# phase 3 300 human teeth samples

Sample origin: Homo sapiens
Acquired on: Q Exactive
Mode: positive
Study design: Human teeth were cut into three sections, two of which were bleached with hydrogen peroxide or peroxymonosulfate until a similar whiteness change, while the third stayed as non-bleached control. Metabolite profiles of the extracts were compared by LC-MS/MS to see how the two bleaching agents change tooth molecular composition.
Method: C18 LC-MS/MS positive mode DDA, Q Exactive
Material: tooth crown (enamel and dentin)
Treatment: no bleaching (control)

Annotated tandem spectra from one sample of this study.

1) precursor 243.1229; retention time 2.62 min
97.0650 100 C6H9O+
115.0757 38 C6H11O2+
123.0810 34
167.1071 34 C10H15O2+ (C2H4O3 lost)
111.0444 25 C6H7O2+
121.1014 22 C9H13+
137.0966 21 C9H13O+
179.1070 19 C11H15O2+ (CH2O2 + H2O lost)
165.0909 19 C10H13O2+ (C2H6O3 lost)
69.0702 17 C5H9+
109.0649 15 C7H9O+
167.0707 15 C9H11O3+ (C3H8O2 lost)
125.0605 13 C7H9O2+
57.0342 12 C3H5O+
149.0966 11 C10H13O+ (C2H6O4 lost)
113.0599 11 C6H9O2+
161.0964 10 C11H13O+ (CH6O4 lost)
95.0858 9 C7H11+
207.1021 9 C12H15O3+ (2 H2O lost)
107.0857 8 C8H11+
101.0600 8 C5H9O2+
79.0545 8 C6H7+
ID: C12H19O5+; most likely C12H18O5 as [M+H]+. No structure assigned.

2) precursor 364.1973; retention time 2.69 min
97.0650 100 C6H9O+
101.0599 87 C5H9O2+
115.0758 63 C6H11O2+
169.0862 54 C9H13O3+
145.0499 52 C6H9O4+
85.0286 48 C4H5O2+
111.0444 48 C6H7O2+
59.0497 36 C3H7O+
109.0650 35 C7H9O+
123.0809 35
99.0441 31 C5H7O2+
103.0391 29 C4H7O3+
125.0601 24 C7H9O2+
57.0340 18 C3H5O+
73.0650 17 C4H9O+
203.0922 16 C9H15O5+
141.0913 15 C8H13O2+
127.0758 15 C7H11O2+
55.0548 13 C4H7+
99.0805 13 C6H11O+
95.0856 13 C7H11+
157.0857 12 C8H13O3+
ID: Composition C16H30NO8+; not identified further. Another ion of the same compound would help confirm this.

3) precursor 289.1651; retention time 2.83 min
169.0864 100 C9H13O3+
113.0599 83 C6H9O2+
97.0651 62 C6H9O+
123.0807 46
101.0601 42 C5H9O2+
95.0857 39 C7H11+
127.0757 30 C7H11O2+
131.0708 28 C6H11O3+
99.0442 21 C5H7O2+
109.0650 21 C7H9O+
125.0602 18 C7H9O2+
139.1122 17 C9H15O+
111.0444 17 C6H7O2+
209.1174 17 C12H17O3+ (C2H8O3 lost)
59.0498 16 C3H7O+
227.1285 16 C12H19O4+ (C2H6O2 lost)
235.1336 15 C14H19O3+ (3 H2O lost)
111.0808 15 C7H11O+
169.1226 14 C10H17O2+
167.1071 13 C10H15O2+
137.0960 12 C9H13O+
121.1015 12 C9H13+
ID: Composition C14H25O6+; not identified further.

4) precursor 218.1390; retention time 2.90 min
201.1126 100 C10H17O4+ (NH3 lost)
113.0600 84 C6H9O2+
155.1069 77 C9H15O2+ (CH5NO2 lost)
183.1021 70 C10H15O3+ (H2O + NH3 lost)
137.0966 52
165.0914 42 C10H13O2+ (2 H2O + NH3 lost)
123.0807 16
109.1015 15
95.0856 12
97.0651 9
141.0913 7 C8H13O2+ (C2H7NO2 lost)
119.0856 6
155.0706 5
111.0806 5
99.0443 5
202.1160 4
ID: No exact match. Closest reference: gamma-Octanolactone, CCCCC1CCC(=O)O1 ([M+NH4]+ 160.1332), shifted by +58.0055 (+C2H2O2). Ion C10H20NO4+, neutral C10H16O4. The scaffold is a hypothesis.

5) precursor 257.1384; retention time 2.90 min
137.0966 100 C9H13O+
123.0809 64
111.0443 44 C6H7O2+
181.0859 42 C10H13O3+ (C3H8O2 lost)
113.0595 39 C6H9O2+
139.1118 36 C9H15O+
111.0803 32 C7H11O+
97.0652 32 C6H9O+
101.0599 31 C5H9O2+
193.1230 29 C12H17O2+ (CH2O2 + H2O lost)
109.0652 29 C7H9O+
179.1070 27 C11H15O2+ (C2H6O3 lost)
95.0857 25 C7H11+
139.0757 23 C8H11O2+
99.0442 20 C5H7O2+
107.0857 20 C8H11+
183.1018 19 C10H15O3+ (C3H6O2 lost)
151.1122 19 C10H15O+
175.1121 18 C12H15O+ (CH6O4 lost)
221.1169 16 C13H17O3+ (2 H2O lost)
163.0758 15 C10H11O2+ (C3H10O3 lost)
121.1017 15 C9H13+
ID: C13H21O5+; most likely C13H20O5 as [M+H]+. No structure assigned.

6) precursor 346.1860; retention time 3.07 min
165.0914 100 C10H13O2+
169.0864 86 C9H13O3+
123.0808 80
109.0652 61 C7H9O+
185.0815 61 C9H13O4+
97.0650 58 C6H9O+
125.0598 52 C7H9O2+
111.0445 44 C6H7O2+
99.0442 41 C5H7O2+
101.0601 40 C5H9O2+
111.0806 36 C7H11O+
115.0760 34 C6H11O2+
113.0601 34 C6H9O2+
225.1120 33 C12H17O4+
183.1019 28 C10H15O3+
265.1432 27 C15H21O4+ (CH7NO3 lost)
141.0913 25 C8H13O2+
223.1327 25 C13H19O3+
167.0706 25 C9H11O3+
251.1278 24 C14H19O4+ (C2H9NO3 lost)
151.0757 24 C9H11O2+
121.1014 23 C9H13+
ID: C16H28NO7+; most likely C16H24O7 as [M+NH4]+. No structure assigned.

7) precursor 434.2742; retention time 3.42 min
97.0650 100 C6H9O+
123.0808 67
99.0443 51 C5H7O2+
101.0601 49 C5H9O2+
169.0862 48 C9H13O3+
109.0652 38 C7H9O+
115.0756 35 C6H11O2+
113.0599 35 C6H9O2+
141.0917 29 C8H13O2+
95.0857 28 C7H11+
111.0807 25 C7H11O+
137.0963 22 C9H13O+
125.0602 18 C7H9O2+
95.0491 17 C6H7O+
111.0443 16 C6H7O2+
121.1014 15 C9H13+
99.0806 14 C6H11O+
107.0857 14 C8H11+
183.1022 12 C10H15O3+
93.0700 12 C7H9+
139.1128 12 C9H15O+
139.0760 11 C8H11O2+
ID: Ion formula probably C21H40NO8+.

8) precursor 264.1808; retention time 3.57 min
59.0497 100 C3H7O+
69.0703 46 C5H9+
101.0599 40 C5H9O2+
73.0652 38 C4H9O+
169.0862 34 C9H13O3+ (C3H13NO2 lost)
97.0649 29 C6H9O+
79.0546 21 C6H7+
55.0548 20 C4H7+
57.0339 18 C3H5O+
123.0809 17
111.0806 17 C7H11O+
99.0808 13 C6H11O+
85.0649 12 C5H9O+
127.0756 12 C7H11O2+
109.0645 11 C7H9O+
137.0974 11 C9H13O+
81.0701 11 C6H9+
183.1018 9 C10H15O3+ (C2H11NO2 lost)
55.0183 9 C3H3O+
71.0495 8 C4H7O+
83.0494 8 C5H7O+
141.0911 7 C8H13O2+
ID: C12H26NO5+; most likely C12H22O5 as [M+NH4]+. No structure assigned.

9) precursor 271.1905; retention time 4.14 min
149.1328 100 C11H17+
109.1015 82 C8H13+
97.0650 40 C6H9O+
111.0442 40 C6H7O2+
167.1071 32 C10H15O2+
113.0598 30 C6H9O2+
115.0754 29 C6H11O2+
189.1641 27 C14H21+ (CH6O4 lost)
123.0807 26
179.1073 26
95.0856 25 C7H11+
107.0857 24 C8H11+
111.0806 24 C7H11O+
101.0599 22 C5H9O2+
217.1591 21 C15H21O+ (3 H2O lost)
125.0962 20 C8H13O+
99.0442 18 C5H7O2+
135.0810 18 C9H11O+
121.1015 18 C9H13+
109.0651 17 C7H9O+
119.0857 17 C9H11+
123.0420 14
ID: C15H27O4+; most likely C15H26O4 as [M+H]+. No structure assigned.

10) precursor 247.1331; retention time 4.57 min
247.1333 100 C15H19O3+ (precursor)
177.0915 57 C11H13O2+ (C4H6O lost)
124.0872 36
229.1227 11 C15H17O2+ (H2O lost)
109.0648 10 C7H9O+
169.0861 7 C9H13O3+ (C6H6 lost)
201.1279 7 C14H17O+ (CH2O2 lost)
101.0599 5 C5H9O2+
161.0965 4 C11H13O+ (C4H6O2 lost)
193.1223 4 C12H17O2+ (C3H2O lost)
219.1385 4 C14H19O2+ (CO lost)
149.0966 3 C10H13O+ (C5H6O2 lost)
123.0797 3
175.1114 3 C12H15O+ (C3H4O2 lost)
178.0956 3
170.0898 3
129.0904 3 C7H13O2+
172.8729 3
151.1109 3
145.8798 3
133.9648 2
172.9822 2
ID: Composition C15H19O3+; not identified further.

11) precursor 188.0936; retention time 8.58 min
149.0824 100 C7H9N4+ (C2HN lost)
67.0295 41 C3H3N2+
148.0873 39 C8H10N3+ (CN2 lost)
80.0498 37 C5H6N+
107.0606 31 C6H7N2+ (C3H3N3 lost)
173.0822 29
108.0560 20 C5H6N3+ (C4H4N2 lost)
150.0901 17
132.0567 9 C7H6N3+ (C2H4N2 lost)
122.0716 9 C6H8N3+ (C3H2N2 lost)
163.0981 9
124.0872 7
148.9963 7
66.0342 7 C4H4N+
56.0499 6 C3H6N+
123.0792 6
110.0713 6 C5H8N3+ (C4H2N2 lost)
123.9718 5
136.0877 5
150.1011 5
111.0790 5
59.0422 5
ID: Precursor ion composition C9H10N5+; no structure assigned.

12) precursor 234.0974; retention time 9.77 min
73.0287 100 C3H5O2+
188.0923 47 C8H14NO4+ (CH2O2 lost)
151.0331 6
151.0980 6
234.0961 5 C9H16NO6+ (precursor)
175.0977 4 C8H15O4+ (CHNO2 lost)
ID: Composition C9H16NO6+; not identified further.
Candidates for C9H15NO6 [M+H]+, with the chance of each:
- 2-[bis(2-formyloxyethyl)amino]ethyl formate, O=COCCN(CCOC=O)CCOC=O, p=24%
- 3-[bis(2-formyloxyethyl)amino]propanoic acid, O=COCCN(CCOC=O)CCC(=O)O, p=5%
- 3-[bis(2-carboxyethyl)amino]propanoic acid, O=C(O)CCN(CCC(=O)O)CCC(=O)O, p=4%
- other, p=67%
